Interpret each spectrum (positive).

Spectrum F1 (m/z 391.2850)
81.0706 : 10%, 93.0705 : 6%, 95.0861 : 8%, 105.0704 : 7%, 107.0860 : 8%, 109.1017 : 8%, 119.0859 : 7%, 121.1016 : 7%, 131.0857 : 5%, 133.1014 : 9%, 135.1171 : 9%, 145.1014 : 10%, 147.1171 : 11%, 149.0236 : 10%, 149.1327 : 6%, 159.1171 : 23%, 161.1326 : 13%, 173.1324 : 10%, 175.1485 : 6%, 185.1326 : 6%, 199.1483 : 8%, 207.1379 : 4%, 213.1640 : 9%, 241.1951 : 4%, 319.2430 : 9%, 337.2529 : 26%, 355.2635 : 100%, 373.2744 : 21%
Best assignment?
Likely formula C24H38O4 ([M+H]+, ion C24H39O4+). Likely class: Steroids and steroid derivatives. Retention time: 6.7 min.
Annotated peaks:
  81.0706: C6H9+
  93.0705: C7H9+
  95.0861: C7H11+
  105.0704: C8H9+
  107.0860: C8H11+
  109.1017: C8H13+
  119.0859: C9H11+
  121.1016: C9H13+
  131.0857: C10H11+
  133.1014: C10H13+
  135.1171: C10H15+
  145.1014: C11H13+
  147.1171: C11H15+
  149.0236: C8H5O3+
  149.1327: C11H17+
  159.1171: C12H15+
  161.1326: C12H17+
  173.1324: C13H17+
  175.1485: C13H19+
  185.1326: C14H17+
  199.1483: C15H19+ loss of C9H20O4
  207.1379: C13H19O2+ loss of C11H20O2
  213.1640: C16H21+ loss of C8H18O4
  241.1951: C18H25+ loss of C6H14O4
  319.2430: C24H31+ loss of H8O4
  337.2529: C24H33O+ loss of 3 H2O
  355.2635: C24H35O2+ loss of 2 H2O
  373.2744: C24H37O3+ loss of H2O
Candidates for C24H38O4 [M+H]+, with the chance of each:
  CC(CCC(=O)O)C1CCC2C3CC(=O)C4CC(O)CCC4(C)C3CCC12C: 0.09
  3beta,7beta-Dihydroxychol-5-en-24-oic Acid, CC(CCC(=O)O)C1CCC2C3C(O)C=C4CC(O)CCC4(C)C3CCC12C: 0.05
  not listed: 0.86

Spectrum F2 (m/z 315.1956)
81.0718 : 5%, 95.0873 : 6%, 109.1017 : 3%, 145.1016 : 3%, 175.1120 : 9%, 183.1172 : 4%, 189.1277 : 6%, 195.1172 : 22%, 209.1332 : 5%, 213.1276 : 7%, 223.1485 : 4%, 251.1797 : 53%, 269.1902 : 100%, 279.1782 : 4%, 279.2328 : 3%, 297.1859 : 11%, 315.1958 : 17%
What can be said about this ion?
Composition C20H27O3+; not identified further. Likely class: Prenol lipids. Retention time: 6.4 min.
Annotated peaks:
  175.1120: C12H15O+ loss of C8H12O2
  183.1172: C14H15+ loss of C6H12O3
  189.1277: C13H17O+ loss of C7H10O2
  195.1172: C15H15+ loss of C5H12O3
  209.1332: C16H17+ loss of C4H10O3
  213.1276: C15H17O+ loss of C5H10O2
  223.1485: C17H19+ loss of C3H8O3
  251.1797: C19H23+ loss of CH2O2 + H2O
  269.1902: C19H25O+ loss of CH2O2
  297.1859: C20H25O2+ loss of H2O
  315.1958: C20H27O3+ precursor

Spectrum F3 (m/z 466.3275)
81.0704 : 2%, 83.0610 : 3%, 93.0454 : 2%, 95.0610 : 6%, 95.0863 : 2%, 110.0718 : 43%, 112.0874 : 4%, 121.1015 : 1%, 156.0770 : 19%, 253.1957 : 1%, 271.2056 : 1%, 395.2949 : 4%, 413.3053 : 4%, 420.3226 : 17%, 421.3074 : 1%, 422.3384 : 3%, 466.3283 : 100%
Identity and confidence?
Composition C25H44N3O5+; not identified further. Retention time: 6.7 min.
Annotated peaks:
  81.0704: C6H9+
  83.0610: C4H7N2+
  95.0610: C5H7N2+
  95.0863: C7H11+
  110.0718: C5H8N3+
  112.0874: C5H10N3+
  156.0770: C6H10N3O2+
  420.3226: C24H42N3O3+ loss of CH2O2
  422.3384: C24H44N3O3+ loss of CO2
  466.3283: C25H44N3O5+ precursor

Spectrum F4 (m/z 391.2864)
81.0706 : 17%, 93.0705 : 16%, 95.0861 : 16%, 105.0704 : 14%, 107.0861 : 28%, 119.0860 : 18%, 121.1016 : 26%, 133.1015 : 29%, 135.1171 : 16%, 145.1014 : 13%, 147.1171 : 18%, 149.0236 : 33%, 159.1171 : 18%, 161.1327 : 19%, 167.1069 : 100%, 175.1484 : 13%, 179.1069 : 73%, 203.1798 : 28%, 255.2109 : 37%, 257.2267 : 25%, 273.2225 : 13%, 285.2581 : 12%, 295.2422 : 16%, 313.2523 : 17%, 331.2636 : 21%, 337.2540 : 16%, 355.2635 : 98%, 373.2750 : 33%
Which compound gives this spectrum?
Composition C24H39O4+; not identified further. Likely class: Steroids and steroid derivatives. Retention time: 6.2 min.
Annotated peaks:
  81.0706: C6H9+
  93.0705: C7H9+
  95.0861: C7H11+
  105.0704: C8H9+
  107.0861: C8H11+
  119.0860: C9H11+
  121.1016: C9H13+
  133.1015: C10H13+
  135.1171: C10H15+
  145.1014: C11H13+
  147.1171: C11H15+
  149.0236: C8H5O3+
  159.1171: C12H15+
  161.1327: C12H17+
  167.1069: C10H15O2+
  175.1484: C13H19+
  179.1069: C11H15O2+
  203.1798: C15H23+ loss of C9H16O4
  255.2109: C19H27+ loss of C5H12O4
  257.2267: C19H29+ loss of C5H10O4
  273.2225: C19H29O+ loss of C5H10O3
  285.2581: C21H33+ loss of C3H6O4
  295.2422: C22H31+ loss of C2H8O4
  313.2523: C22H33O+ loss of C2H6O3
  331.2636: C22H35O2+ loss of C2H4O2
  337.2540: C24H33O+ loss of 3 H2O
  355.2635: C24H35O2+ loss of 2 H2O
  373.2750: C24H37O3+ loss of H2O

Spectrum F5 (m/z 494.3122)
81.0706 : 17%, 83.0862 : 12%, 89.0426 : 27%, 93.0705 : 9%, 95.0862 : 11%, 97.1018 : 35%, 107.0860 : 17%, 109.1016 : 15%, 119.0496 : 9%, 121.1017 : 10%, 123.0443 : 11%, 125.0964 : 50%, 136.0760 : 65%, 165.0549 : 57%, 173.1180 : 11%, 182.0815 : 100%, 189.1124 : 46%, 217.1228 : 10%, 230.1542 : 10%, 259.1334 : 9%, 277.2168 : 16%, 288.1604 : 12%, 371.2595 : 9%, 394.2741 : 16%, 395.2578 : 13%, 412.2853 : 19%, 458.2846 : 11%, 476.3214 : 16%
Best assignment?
Likely formula C27H43NO7 ([M+H]+, ion C27H44NO7+). Likely class: Carboxylic acids and derivatives. Retention time: 6.5 min.
Annotated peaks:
  81.0706: C6H9+
  83.0862: C6H11+
  93.0705: C7H9+
  95.0862: C7H11+
  97.1018: C7H13+
  107.0860: C8H11+
  109.1016: C8H13+
  119.0496: C8H7O+
  121.1017: C9H13+
  123.0443: C7H7O2+
  125.0964: C8H13O+
  136.0760: C8H10NO+
  165.0549: C9H9O3+
  173.1180: C9H17O3+
  182.0815: C9H12NO3+
  189.1124: C9H17O4+
  217.1228: C14H17O2+
  230.1542: C15H20NO+
  259.1334: C16H19O3+
  277.2168: C18H29O2+
  288.1604: C17H22NO3+
  371.2595: C24H35O3+ loss of C3H9NO4
  394.2741: C26H36NO2+ loss of CH8O5
  395.2578: C26H35O3+ loss of CH9NO4
  412.2853: C26H38NO3+ loss of CH6O4

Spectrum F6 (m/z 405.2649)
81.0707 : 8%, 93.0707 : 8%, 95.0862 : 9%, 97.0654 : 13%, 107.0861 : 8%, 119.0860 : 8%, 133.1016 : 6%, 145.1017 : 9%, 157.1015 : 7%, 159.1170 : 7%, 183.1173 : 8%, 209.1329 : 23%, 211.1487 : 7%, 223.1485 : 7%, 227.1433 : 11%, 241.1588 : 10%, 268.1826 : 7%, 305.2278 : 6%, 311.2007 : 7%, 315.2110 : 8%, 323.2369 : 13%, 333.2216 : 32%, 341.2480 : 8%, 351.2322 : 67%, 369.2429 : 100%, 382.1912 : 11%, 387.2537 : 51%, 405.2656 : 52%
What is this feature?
Likely formula C24H36O5 ([M+H]+, ion C24H37O5+). Likely class: Steroids and steroid derivatives. Retention time: 6.6 min.
Annotated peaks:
  81.0707: C6H9+
  93.0707: C7H9+
  95.0862: C7H11+
  97.0654: C6H9O+
  107.0861: C8H11+
  119.0860: C9H11+
  133.1016: C10H13+
  145.1017: C11H13+
  157.1015: C12H13+
  159.1170: C12H15+
  183.1173: C14H15+
  209.1329: C16H17+ loss of C8H20O5
  211.1487: C16H19+ loss of C8H18O5
  227.1433: C16H19O+ loss of C8H18O4
  241.1588: C17H21O+ loss of C7H16O4
  305.2278: C23H29+ loss of CH8O5
  311.2007: C21H27O2+ loss of C3H10O3
  315.2110: C24H27+ loss of H10O5
  323.2369: C23H31O+ loss of CH6O4
  333.2216: C24H29O+ loss of H8O4
  341.2480: C23H33O2+ loss of CH2O2 + H2O
  351.2322: C24H31O2+ loss of 3 H2O
  369.2429: C24H33O3+ loss of 2 H2O
  387.2537: C24H35O4+ loss of H2O
  405.2656: C24H37O5+ precursor
Candidates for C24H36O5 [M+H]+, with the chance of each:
  12alpha-hydroxy-3,7-diketocholanic acid, CC(CCC(=O)O)C1CCC2C3C(=O)CC4CC(=O)CCC4(C)C3CC(O)C12C: 0.15
  3alpha,12alpha-Dihydroxy-6-oxo-5beta-chol-7-en-24-oic Acid, CC(CCC(=O)O)C1CCC2C3=CC(=O)C4CC(O)CCC4(C)C3CC(O)C21C: 0.09
  6,7-diketolithocholic acid, CC(CCC(=O)O)C1CCC2C3C(=O)C(=O)C4CC(O)CCC4(C)C3CCC12C: 0.04
  3alpha-Hydroxy-1,7-dioxo-5beta-cholan-24-oic Acid, CC(CCC(=O)O)C1CCC2C3C(=O)CC4CC(O)CC(=O)C4(C)C3CCC12C: 0.04
  2beta,3beta-Dihydroxy-6-oxo-5alpha-chol-7-en-24-oic acid, CC(CCC(=O)O)C1CCC2C3=CC(=O)C4CC(O)C(O)CC4(C)C3CCC21C: 0.03
  not listed: 0.65

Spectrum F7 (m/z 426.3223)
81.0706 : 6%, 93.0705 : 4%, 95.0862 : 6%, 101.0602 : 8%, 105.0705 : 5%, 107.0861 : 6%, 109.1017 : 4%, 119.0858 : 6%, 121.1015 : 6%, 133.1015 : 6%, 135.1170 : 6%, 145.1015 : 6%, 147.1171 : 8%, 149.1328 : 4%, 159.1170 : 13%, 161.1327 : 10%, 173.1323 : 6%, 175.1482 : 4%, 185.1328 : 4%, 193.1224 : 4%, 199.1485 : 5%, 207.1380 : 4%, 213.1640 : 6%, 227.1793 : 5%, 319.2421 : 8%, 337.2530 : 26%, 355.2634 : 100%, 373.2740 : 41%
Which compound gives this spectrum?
[M+NH4]+ of C24H40O5: Muricholic acid, CC(CCC(=O)O)C1CCC2C3C(O)C(O)C4CC(O)CCC4(C)C3CCC12C, or an isomer much like it. Likely class: Steroids and steroid derivatives. Retention time: 6.6 min.
Annotated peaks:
  81.0706: C6H9+
  95.0862: C7H11+
  101.0602: C5H9O2+
  105.0705: C8H9+
  107.0861: C8H11+
  119.0858: C9H11+
  121.1015: C9H13+
  133.1015: C10H13+
  135.1170: C10H15+
  145.1015: C11H13+
  147.1171: C11H15+
  149.1328: C11H17+
  159.1170: C12H15+
  161.1327: C12H17+
  173.1323: C13H17+
  185.1328: C14H17+
  199.1485: C15H19+
  207.1380: C13H19O2+
  213.1640: C16H21+
  227.1793: C17H23+ loss of C7H21NO5
  337.2530: C24H33O+ loss of H11NO4
  355.2634: C24H35O2+ loss of H9NO3
  373.2740: C24H37O3+ loss of 2 H2O + NH3
Candidates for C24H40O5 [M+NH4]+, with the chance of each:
  Muricholic acid, CC(CCC(=O)O)C1CCC2C3C(O)C(O)C4CC(O)CCC4(C)C3CCC12C: 0.49
  CC(CCC(=O)O)C1CCC2C3C(O)CC4CC(O)CCC4(C)C3C(O)CC12C: 0.05
  not listed: 0.46

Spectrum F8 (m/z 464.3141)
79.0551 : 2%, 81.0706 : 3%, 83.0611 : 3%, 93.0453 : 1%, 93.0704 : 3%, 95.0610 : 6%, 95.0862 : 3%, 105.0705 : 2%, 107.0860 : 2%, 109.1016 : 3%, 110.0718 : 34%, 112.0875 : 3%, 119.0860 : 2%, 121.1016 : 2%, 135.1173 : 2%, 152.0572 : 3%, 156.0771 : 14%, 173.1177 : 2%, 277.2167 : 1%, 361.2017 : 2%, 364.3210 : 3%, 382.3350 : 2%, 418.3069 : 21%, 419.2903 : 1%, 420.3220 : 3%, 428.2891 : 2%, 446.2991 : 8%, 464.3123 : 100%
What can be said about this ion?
Formula only (level 4): C25H41N3O5, [M+H]+. Retention time: 6.4 min.
Annotated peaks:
  79.0551: C6H7+
  81.0706: C6H9+
  83.0611: C4H7N2+
  93.0453: C5H5N2+
  93.0704: C7H9+
  95.0610: C5H7N2+
  95.0862: C7H11+
  105.0705: C8H9+
  107.0860: C8H11+
  109.1016: C8H13+
  110.0718: C5H8N3+
  112.0875: C5H10N3+
  119.0860: C9H11+
  121.1016: C9H13+
  135.1173: C10H15+
  156.0771: C6H10N3O2+
  173.1177: C9H17O3+
  277.2167: C18H29O2+ loss of C7H13N3O3
  361.2017: C21H29O5+ loss of C4H13N3
  364.3210: C23H42NO2+ loss of C2N2O3
  418.3069: C24H40N3O3+ loss of CH2O2
  419.2903: C24H39N2O4+ loss of CH3NO
  420.3220: C24H42N3O3+ loss of CO2
  464.3123: C25H42N3O5+ precursor

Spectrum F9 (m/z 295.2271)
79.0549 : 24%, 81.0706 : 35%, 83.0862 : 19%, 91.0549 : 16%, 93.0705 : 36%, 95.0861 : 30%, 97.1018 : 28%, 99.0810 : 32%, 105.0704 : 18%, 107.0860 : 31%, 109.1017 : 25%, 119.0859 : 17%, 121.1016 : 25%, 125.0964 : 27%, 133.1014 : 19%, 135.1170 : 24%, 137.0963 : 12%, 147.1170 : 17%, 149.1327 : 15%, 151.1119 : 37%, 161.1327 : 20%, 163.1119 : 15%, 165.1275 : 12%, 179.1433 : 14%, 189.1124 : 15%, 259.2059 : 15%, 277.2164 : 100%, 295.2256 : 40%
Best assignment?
Composition C18H31O3+; not identified further. Likely class: Fatty Acyls. Retention time: 6.5 min.
Annotated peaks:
  79.0549: C6H7+
  81.0706: C6H9+
  83.0862: C6H11+
  91.0549: C7H7+
  93.0705: C7H9+
  95.0861: C7H11+
  97.1018: C7H13+ loss of C11H18O3
  99.0810: C6H11O+ loss of C12H20O2
  105.0704: C8H9+ loss of C10H22O3
  107.0860: C8H11+ loss of C10H20O3
  109.1017: C8H13+ loss of C10H18O3
  119.0859: C9H11+ loss of C9H20O3
  121.1016: C9H13+ loss of C9H18O3
  125.0964: C8H13O+ loss of C10H18O2
  133.1014: C10H13+ loss of C8H18O3
  135.1170: C10H15+ loss of C8H16O3
  137.0963: C9H13O+ loss of C9H18O2
  147.1170: C11H15+ loss of C7H16O3
  149.1327: C11H17+ loss of C7H14O3
  151.1119: C10H15O+ loss of C8H16O2
  161.1327: C12H17+ loss of C6H14O3
  163.1119: C11H15O+ loss of C7H16O2
  165.1275: C11H17O+ loss of C7H14O2
  179.1433: C12H19O+ loss of C6H12O2
  259.2059: C18H27O+ loss of 2 H2O
  277.2164: C18H29O2+ loss of H2O
  295.2256: C18H31O3+ precursor

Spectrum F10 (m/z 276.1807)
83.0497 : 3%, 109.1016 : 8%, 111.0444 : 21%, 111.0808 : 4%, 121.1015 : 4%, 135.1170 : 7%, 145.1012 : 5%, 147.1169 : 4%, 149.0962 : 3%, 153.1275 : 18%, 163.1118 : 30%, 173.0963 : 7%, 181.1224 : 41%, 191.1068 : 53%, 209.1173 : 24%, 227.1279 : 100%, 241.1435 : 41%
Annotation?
Level 3: related to the [M+NH4]+ ion of 4-Oxododecanedioic acid, O=C(O)CCCCCCCC(=O)CCC(=O)O, with +CH2 (+14.0157 Da). That gives C13H22O5 ([M+NH4]+). The link is tentative. Retention time: 6.3 min.
Annotated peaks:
  83.0497: C5H7O+ loss of C8H19NO4
  109.1016: C8H13+ loss of C5H13NO5
  111.0444: C6H7O2+ loss of C7H19NO3
  111.0808: C7H11O+ loss of C6H15NO4
  121.1015: C9H13+ loss of C4H13NO5
  135.1170: C10H15+ loss of C3H11NO5
  145.1012: C11H13+ loss of C2H13NO5
  147.1169: C11H15+ loss of C2H11NO5
  149.0962: C10H13O+ loss of C3H13NO4
  153.1275: C10H17O+ loss of C3H9NO4
  163.1118: C11H15O+ loss of C2H11NO4
  173.0963: C12H13O+ loss of CH13NO4
  181.1224: C11H17O2+ loss of C2H9NO3
  191.1068: C12H15O2+ loss of CH11NO3
  209.1173: C12H17O3+ loss of CH9NO2
  227.1279: C12H19O4+ loss of CH7NO
  241.1435: C13H21O4+ loss of H2O + NH3

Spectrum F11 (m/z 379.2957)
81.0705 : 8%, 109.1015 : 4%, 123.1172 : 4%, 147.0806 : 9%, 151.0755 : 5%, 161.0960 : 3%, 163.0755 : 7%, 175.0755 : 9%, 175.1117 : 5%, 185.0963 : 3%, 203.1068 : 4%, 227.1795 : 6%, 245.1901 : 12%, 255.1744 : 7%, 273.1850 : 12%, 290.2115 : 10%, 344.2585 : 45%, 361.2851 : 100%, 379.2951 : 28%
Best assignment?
Likely formula C22H38N2O3 ([M+H]+, ion C22H39N2O3+). Retention time: 6.7 min.
Annotated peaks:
  81.0705: C6H9+
  147.0806: C10H11O+
  151.0755: C9H11O2+
  163.0755: C10H11O2+
  175.0755: C11H11O2+
  175.1117: C12H15O+
  245.1901: C17H25O+ loss of C5H14N2O2
  290.2115: C18H28NO2+ loss of C4H11NO
  344.2585: C22H34NO2+ loss of H2O + NH3
  361.2851: C22H37N2O2+ loss of H2O
  379.2951: C22H39N2O3+ precursor

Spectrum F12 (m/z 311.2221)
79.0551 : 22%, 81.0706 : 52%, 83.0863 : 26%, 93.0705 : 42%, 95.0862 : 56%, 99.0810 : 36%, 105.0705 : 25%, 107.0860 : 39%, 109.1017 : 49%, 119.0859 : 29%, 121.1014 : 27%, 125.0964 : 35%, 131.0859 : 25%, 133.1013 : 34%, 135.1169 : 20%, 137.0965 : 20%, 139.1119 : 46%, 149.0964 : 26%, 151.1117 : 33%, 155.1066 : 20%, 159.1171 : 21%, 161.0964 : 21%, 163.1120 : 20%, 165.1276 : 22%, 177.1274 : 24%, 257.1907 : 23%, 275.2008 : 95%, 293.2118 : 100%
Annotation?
Composition C18H31O4+; not identified further. Retention time: 6.5 min.
Annotated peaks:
  79.0551: C6H7+
  81.0706: C6H9+
  83.0863: C6H11+
  93.0705: C7H9+
  95.0862: C7H11+
  99.0810: C6H11O+
  105.0705: C8H9+
  107.0860: C8H11+
  109.1017: C8H13+
  119.0859: C9H11+ loss of C9H20O4
  121.1014: C9H13+ loss of C9H18O4
  125.0964: C8H13O+ loss of C10H18O3
  131.0859: C10H11+ loss of C8H20O4
  133.1013: C10H13+ loss of C8H18O4
  135.1169: C10H15+ loss of C8H16O4
  137.0965: C9H13O+ loss of C9H18O3
  139.1119: C9H15O+ loss of C9H16O3
  149.0964: C10H13O+ loss of C8H18O3
  151.1117: C10H15O+ loss of C8H16O3
  155.1066: C9H15O2+ loss of C9H16O2
  159.1171: C12H15+ loss of C6H16O4
  161.0964: C11H13O+ loss of C7H18O3
  163.1120: C11H15O+ loss of C7H16O3
  165.1276: C11H17O+ loss of C7H14O3
  177.1274: C12H17O+ loss of C6H14O3
  257.1907: C18H25O+ loss of 3 H2O
  275.2008: C18H27O2+ loss of 2 H2O
  293.2118: C18H29O3+ loss of H2O

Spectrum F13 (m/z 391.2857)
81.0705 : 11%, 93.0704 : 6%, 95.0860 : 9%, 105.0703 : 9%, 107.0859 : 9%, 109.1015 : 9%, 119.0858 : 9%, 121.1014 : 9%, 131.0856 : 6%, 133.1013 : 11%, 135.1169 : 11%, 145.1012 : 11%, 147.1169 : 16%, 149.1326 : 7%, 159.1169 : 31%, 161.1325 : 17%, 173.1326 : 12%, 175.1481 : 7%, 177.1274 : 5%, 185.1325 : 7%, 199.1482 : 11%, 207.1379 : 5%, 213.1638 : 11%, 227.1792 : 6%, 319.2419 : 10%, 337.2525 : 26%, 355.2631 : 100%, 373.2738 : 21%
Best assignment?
Likely formula C24H38O4 ([M+H]+, ion C24H39O4+). Retention time: 6.6 min.
Annotated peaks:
  81.0705: C6H9+
  93.0704: C7H9+
  95.0860: C7H11+
  105.0703: C8H9+
  107.0859: C8H11+
  109.1015: C8H13+
  119.0858: C9H11+
  121.1014: C9H13+
  131.0856: C10H11+
  133.1013: C10H13+
  135.1169: C10H15+
  145.1012: C11H13+
  147.1169: C11H15+
  149.1326: C11H17+
  159.1169: C12H15+
  161.1325: C12H17+
  173.1326: C13H17+
  175.1481: C13H19+
  177.1274: C12H17O+
  185.1325: C14H17+
  199.1482: C15H19+ loss of C9H20O4
  207.1379: C13H19O2+ loss of C11H20O2
  213.1638: C16H21+ loss of C8H18O4
  227.1792: C17H23+ loss of C7H16O4
  319.2419: C24H31+ loss of H8O4
  337.2525: C24H33O+ loss of 3 H2O
  355.2631: C24H35O2+ loss of 2 H2O
  373.2738: C24H37O3+ loss of H2O
Candidates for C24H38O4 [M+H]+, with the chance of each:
  CC(CCC(=O)O)C1CCC2C3CC(=O)C4CC(O)CCC4(C)C3CCC12C: 0.09
  3beta,7beta-Dihydroxychol-5-en-24-oic Acid, CC(CCC(=O)O)C1CCC2C3C(O)C=C4CC(O)CCC4(C)C3CCC12C: 0.05
  not listed: 0.86

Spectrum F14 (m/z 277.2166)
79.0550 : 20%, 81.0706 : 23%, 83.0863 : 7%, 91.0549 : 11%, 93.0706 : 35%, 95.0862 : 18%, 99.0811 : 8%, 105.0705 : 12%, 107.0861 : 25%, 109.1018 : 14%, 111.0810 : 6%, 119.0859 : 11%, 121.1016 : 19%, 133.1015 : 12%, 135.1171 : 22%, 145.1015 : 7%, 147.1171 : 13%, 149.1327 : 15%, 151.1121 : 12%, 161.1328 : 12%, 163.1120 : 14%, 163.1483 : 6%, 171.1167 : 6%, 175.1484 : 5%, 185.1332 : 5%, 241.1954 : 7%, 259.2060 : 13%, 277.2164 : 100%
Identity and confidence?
Composition C18H29O2+; not identified further. Retention time: 6.4 min.
Annotated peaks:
  79.0550: C6H7+ loss of C12H22O2
  81.0706: C6H9+ loss of C12H20O2
  83.0863: C6H11+ loss of C12H18O2
  91.0549: C7H7+ loss of C11H22O2
  93.0706: C7H9+ loss of C11H20O2
  95.0862: C7H11+ loss of C11H18O2
  99.0811: C6H11O+ loss of C12H18O
  105.0705: C8H9+ loss of C10H20O2
  107.0861: C8H11+ loss of C10H18O2
  109.1018: C8H13+ loss of C10H16O2
  111.0810: C7H11O+ loss of C11H18O
  119.0859: C9H11+ loss of C9H18O2
  121.1016: C9H13+ loss of C9H16O2
  133.1015: C10H13+ loss of C8H16O2
  135.1171: C10H15+ loss of C8H14O2
  145.1015: C11H13+ loss of C7H16O2
  147.1171: C11H15+ loss of C7H14O2
  149.1327: C11H17+ loss of C7H12O2
  151.1121: C10H15O+ loss of C8H14O
  161.1328: C12H17+ loss of C6H12O2
  163.1120: C11H15O+ loss of C7H14O
  163.1483: C12H19+ loss of C6H10O2
  175.1484: C13H19+ loss of C5H10O2
  241.1954: C18H25+ loss of 2 H2O
  259.2060: C18H27O+ loss of H2O
  277.2164: C18H29O2+ precursor

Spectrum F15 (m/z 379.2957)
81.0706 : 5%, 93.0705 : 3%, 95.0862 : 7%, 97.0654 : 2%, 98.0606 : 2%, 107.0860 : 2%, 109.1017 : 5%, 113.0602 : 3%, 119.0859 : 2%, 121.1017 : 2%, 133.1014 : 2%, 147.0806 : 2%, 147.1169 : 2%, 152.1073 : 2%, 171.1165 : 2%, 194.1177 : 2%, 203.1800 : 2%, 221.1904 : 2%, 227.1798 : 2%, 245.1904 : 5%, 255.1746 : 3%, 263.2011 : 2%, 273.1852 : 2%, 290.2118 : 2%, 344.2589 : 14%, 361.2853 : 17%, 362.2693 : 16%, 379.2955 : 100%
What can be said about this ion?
Composition C22H39N2O3+; not identified further. Retention time: 6.6 min.
Annotated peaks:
  81.0706: C6H9+
  93.0705: C7H9+
  95.0862: C7H11+
  97.0654: C6H9O+
  98.0606: C5H8NO+
  107.0860: C8H11+
  109.1017: C8H13+
  113.0602: C6H9O2+
  119.0859: C9H11+
  121.1017: C9H13+
  133.1014: C10H13+
  147.0806: C10H11O+
  147.1169: C11H15+
  152.1073: C9H14NO+
  171.1165: C13H15+
  194.1177: C11H16NO2+ loss of C11H23NO
  203.1800: C15H23+ loss of C7H16N2O3
  221.1904: C15H25O+ loss of C7H14N2O2
  245.1904: C17H25O+ loss of C5H14N2O2
  263.2011: C17H27O2+ loss of C5H12N2O
  290.2118: C18H28NO2+ loss of C4H11NO
  344.2589: C22H34NO2+ loss of H2O + NH3
  361.2853: C22H37N2O2+ loss of H2O
  362.2693: C22H36NO3+ loss of NH3
  379.2955: C22H39N2O3+ precursor

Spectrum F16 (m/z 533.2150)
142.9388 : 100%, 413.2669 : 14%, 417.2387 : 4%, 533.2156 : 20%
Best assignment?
No confident match or formula. Retention time: 6.3 min.

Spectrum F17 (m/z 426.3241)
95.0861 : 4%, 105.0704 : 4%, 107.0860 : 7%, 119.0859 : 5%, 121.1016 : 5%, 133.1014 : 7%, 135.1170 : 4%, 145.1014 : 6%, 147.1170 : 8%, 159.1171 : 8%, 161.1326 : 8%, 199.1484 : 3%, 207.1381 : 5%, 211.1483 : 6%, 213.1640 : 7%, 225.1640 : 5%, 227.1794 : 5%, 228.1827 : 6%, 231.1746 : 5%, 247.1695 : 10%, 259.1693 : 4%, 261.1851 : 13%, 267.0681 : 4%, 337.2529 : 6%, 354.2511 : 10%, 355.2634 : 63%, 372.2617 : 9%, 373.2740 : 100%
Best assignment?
[M+NH4]+ of C24H40O5: Muricholic acid, CC(CCC(=O)O)C1CCC2C3C(O)C(O)C4CC(O)CCC4(C)C3CCC12C, or an isomer much like it. Likely class: Steroids and steroid derivatives. Retention time: 6.4 min.
Annotated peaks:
  95.0861: C7H11+
  105.0704: C8H9+
  107.0860: C8H11+
  119.0859: C9H11+
  121.1016: C9H13+
  133.1014: C10H13+
  145.1014: C11H13+
  147.1170: C11H15+
  159.1171: C12H15+
  161.1326: C12H17+
  207.1381: C13H19O2+
  211.1483: C16H19+
  213.1640: C16H21+
  225.1640: C17H21+
  227.1794: C17H23+ loss of C7H21NO5
  231.1746: C16H23O+ loss of C8H21NO4
  337.2529: C24H33O+ loss of H11NO4
  355.2634: C24H35O2+ loss of H9NO3
  373.2740: C24H37O3+ loss of 2 H2O + NH3
Candidates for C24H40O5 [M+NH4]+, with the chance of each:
  Muricholic acid, CC(CCC(=O)O)C1CCC2C3C(O)C(O)C4CC(O)CCC4(C)C3CCC12C: 0.46
  CC(CCC(=O)O)C1CCC2C3C(O)CC4CC(O)CCC4(C)C3C(O)CC12C: 0.05
  not listed: 0.49

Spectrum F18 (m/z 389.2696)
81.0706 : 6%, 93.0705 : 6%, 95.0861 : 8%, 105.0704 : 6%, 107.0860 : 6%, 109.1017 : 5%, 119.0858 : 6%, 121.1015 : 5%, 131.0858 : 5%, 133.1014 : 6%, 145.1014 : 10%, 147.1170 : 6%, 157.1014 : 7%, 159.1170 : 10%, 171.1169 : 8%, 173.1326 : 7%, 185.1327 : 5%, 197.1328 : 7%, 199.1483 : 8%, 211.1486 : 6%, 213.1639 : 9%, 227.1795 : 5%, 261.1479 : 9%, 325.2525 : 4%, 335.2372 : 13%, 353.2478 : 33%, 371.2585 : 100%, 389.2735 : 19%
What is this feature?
Composition C24H37O4+; not identified further. Likely class: Steroids and steroid derivatives. Retention time: 6.2 min.
Annotated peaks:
  81.0706: C6H9+
  93.0705: C7H9+
  95.0861: C7H11+
  105.0704: C8H9+
  107.0860: C8H11+
  109.1017: C8H13+
  119.0858: C9H11+
  121.1015: C9H13+
  131.0858: C10H11+
  133.1014: C10H13+
  145.1014: C11H13+
  147.1170: C11H15+
  157.1014: C12H13+
  159.1170: C12H15+
  171.1169: C13H15+
  173.1326: C13H17+
  185.1327: C14H17+
  197.1328: C15H17+ loss of C9H20O4
  199.1483: C15H19+ loss of C9H18O4
  211.1486: C16H19+ loss of C8H18O4
  213.1639: C16H21+ loss of C8H16O4
  227.1795: C17H23+ loss of C7H14O4
  261.1479: C16H21O3+ loss of C8H16O
  325.2525: C23H33O+ loss of CH2O2 + H2O
  335.2372: C24H31O+ loss of 3 H2O
  353.2478: C24H33O2+ loss of 2 H2O
  371.2585: C24H35O3+ loss of H2O
  389.2735: C24H37O4+ precursor

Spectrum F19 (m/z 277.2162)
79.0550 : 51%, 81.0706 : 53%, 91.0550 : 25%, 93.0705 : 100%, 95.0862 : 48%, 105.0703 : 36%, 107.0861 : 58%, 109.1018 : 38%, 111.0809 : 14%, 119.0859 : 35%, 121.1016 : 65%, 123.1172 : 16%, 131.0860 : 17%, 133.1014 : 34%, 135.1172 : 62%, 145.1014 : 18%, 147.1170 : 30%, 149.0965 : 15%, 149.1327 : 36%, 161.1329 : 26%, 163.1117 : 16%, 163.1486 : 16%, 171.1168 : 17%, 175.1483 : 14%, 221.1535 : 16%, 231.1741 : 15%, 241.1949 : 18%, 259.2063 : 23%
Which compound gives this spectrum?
Unassigned. Retention time: 6.8 min.

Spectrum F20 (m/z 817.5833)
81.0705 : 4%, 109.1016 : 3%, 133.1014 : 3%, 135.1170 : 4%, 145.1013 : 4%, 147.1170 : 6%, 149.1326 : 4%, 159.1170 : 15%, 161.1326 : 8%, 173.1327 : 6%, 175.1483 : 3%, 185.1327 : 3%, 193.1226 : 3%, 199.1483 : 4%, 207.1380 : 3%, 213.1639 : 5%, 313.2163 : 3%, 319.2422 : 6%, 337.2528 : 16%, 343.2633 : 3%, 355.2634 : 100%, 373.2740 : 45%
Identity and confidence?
Composition C48H81O10+; not identified further. Likely class: Steroids and steroid derivatives. Retention time: 6.6 min.
Annotated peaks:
  81.0705: C6H9+
  135.1170: C10H15+
  145.1013: C11H13+
  147.1170: C11H15+
  159.1170: C12H15+
  161.1326: C12H17+
  173.1327: C13H17+
  199.1483: C15H19+
  213.1639: C16H21+
  319.2422: C24H31+
  337.2528: C24H33O+
  355.2634: C24H35O2+
  373.2740: C24H37O3+
Candidates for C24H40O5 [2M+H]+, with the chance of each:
  Muricholic acid, CC(CCC(=O)O)C1CCC2C3C(O)C(O)C4CC(O)CCC4(C)C3CCC12C: 0.30
  3a,4b,7a-trihydroxy-5b-cholanoic acid, CC(CCC(=O)O)C1CCC2C3C(O)CC4C(O)C(O)CCC4(C)C3CCC12C: 0.03
  not listed: 0.67

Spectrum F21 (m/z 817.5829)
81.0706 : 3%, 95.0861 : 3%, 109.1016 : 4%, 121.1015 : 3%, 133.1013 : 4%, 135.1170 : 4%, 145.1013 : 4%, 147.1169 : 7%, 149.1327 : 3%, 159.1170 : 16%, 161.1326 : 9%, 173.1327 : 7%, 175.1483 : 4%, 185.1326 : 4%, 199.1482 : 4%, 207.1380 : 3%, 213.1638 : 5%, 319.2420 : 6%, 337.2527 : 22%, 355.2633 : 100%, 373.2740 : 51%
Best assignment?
Composition C48H81O10+; not identified further. Retention time: 6.7 min.
Annotated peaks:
  109.1016: C8H13+
  135.1170: C10H15+
  145.1013: C11H13+
  147.1169: C11H15+
  159.1170: C12H15+
  161.1326: C12H17+
  173.1327: C13H17+
  213.1638: C16H21+
  319.2420: C24H31+
  337.2527: C24H33O+
  355.2633: C24H35O2+
  373.2740: C24H37O3+
Candidates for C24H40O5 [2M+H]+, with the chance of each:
  Muricholic acid, CC(CCC(=O)O)C1CCC2C3C(O)C(O)C4CC(O)CCC4(C)C3CCC12C: 0.30
  not listed: 0.70

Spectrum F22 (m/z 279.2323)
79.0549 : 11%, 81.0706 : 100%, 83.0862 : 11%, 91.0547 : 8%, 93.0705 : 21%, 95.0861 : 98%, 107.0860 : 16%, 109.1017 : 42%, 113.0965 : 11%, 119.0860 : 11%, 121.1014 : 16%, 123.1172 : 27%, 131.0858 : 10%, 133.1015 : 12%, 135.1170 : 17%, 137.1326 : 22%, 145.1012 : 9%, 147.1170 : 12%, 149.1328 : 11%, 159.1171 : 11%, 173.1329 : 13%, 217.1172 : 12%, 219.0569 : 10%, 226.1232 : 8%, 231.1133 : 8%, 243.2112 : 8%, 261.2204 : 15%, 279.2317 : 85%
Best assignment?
[M+H]+ of C18H30O2. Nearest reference: FA 18:3; the fit is partial. Retention time: 6.7 min.
Annotated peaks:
  79.0549: C6H7+
  81.0706: C6H9+ loss of C12H22O2
  83.0862: C6H11+ loss of C12H20O2
  91.0547: C7H7+ loss of C11H24O2
  93.0705: C7H9+ loss of C11H22O2
  95.0861: C7H11+ loss of C11H20O2
  107.0860: C8H11+ loss of C10H20O2
  109.1017: C8H13+ loss of C10H18O2
  119.0860: C9H11+ loss of C9H20O2
  121.1014: C9H13+ loss of C9H18O2
  123.1172: C9H15+ loss of C9H16O2
  131.0858: C10H11+ loss of C8H20O2
  133.1015: C10H13+ loss of C8H18O2
  135.1170: C10H15+ loss of C8H16O2
  137.1326: C10H17+ loss of C8H14O2
  145.1012: C11H13+ loss of C7H18O2
  147.1170: C11H15+ loss of C7H16O2
  149.1328: C11H17+ loss of C7H14O2
  243.2112: C18H27+ loss of 2 H2O
  279.2317: C18H31O2+ precursor

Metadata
Species: Mus musculus
Mass spectrometer: Q Exactive
Study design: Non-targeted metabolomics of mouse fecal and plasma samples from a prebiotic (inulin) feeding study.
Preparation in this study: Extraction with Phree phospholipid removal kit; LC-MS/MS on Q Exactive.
Extract: Phree phospholipid removal kit
Treatment: inulin prebiotic
Material: feces
Study: Plasma and Fecal Samples
